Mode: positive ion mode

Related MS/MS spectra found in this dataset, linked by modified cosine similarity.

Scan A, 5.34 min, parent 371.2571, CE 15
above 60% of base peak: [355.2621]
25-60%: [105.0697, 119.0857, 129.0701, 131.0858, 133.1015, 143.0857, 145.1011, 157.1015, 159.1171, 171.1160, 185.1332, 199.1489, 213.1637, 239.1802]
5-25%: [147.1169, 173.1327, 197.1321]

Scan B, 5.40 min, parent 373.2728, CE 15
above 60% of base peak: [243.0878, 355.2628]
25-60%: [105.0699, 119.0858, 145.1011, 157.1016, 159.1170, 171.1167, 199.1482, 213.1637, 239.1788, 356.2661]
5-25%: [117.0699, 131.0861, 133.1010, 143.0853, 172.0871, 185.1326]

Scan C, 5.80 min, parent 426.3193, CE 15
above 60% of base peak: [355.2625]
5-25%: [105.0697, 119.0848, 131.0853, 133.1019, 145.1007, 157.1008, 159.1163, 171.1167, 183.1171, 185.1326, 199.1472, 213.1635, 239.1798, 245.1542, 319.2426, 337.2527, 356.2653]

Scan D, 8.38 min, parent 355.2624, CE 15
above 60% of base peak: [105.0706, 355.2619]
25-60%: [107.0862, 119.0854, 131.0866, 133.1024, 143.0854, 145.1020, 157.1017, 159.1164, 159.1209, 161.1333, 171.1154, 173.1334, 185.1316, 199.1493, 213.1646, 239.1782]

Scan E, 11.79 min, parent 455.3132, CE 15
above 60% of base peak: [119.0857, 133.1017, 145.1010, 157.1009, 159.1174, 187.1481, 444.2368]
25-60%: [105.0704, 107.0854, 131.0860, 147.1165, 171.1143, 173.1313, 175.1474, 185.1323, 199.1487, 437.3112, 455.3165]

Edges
B to C: +53.0465, +H7NO2
A to B: +2.0156, +H2
D to A: +15.9947, +O
A to E: +84.0561, +C5H8O

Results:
C: Formula C24H40O5, ion [M+NH4]+. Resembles cholic acid (CC(CCC(=O)O)C1CCC2C3C(O)CC4CC(O)CCC4(C)C3CC(O)C12C) but not peak for peak; possibly an isomer.
B: [M+H-2H2O]+ of C24H40O5: cholic acid, CC(CCC(=O)O)C1CCC2C3C(O)CC4CC(O)CCC4(C)C3CC(O)C12C, or an isomer much like it. Estimated probability 0.96.
A: Level 3: related to the [M+H-2H2O]+ ion of Muricholic acid, CC(CCC(=O)O)C1CCC2C3C(O)C(O)C4CC(O)CCC4(C)C3CCC12C, with -H2 (-2.0157 Da). 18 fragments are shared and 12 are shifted. Ion formula C24H35O3+. The formula is firmer than the structure.
D: Composition C24H35O2+; not identified further. Class: Steroids and steroid derivatives. Estimated probability 1.00.
E: Composition C29H43O4+; not identified further.
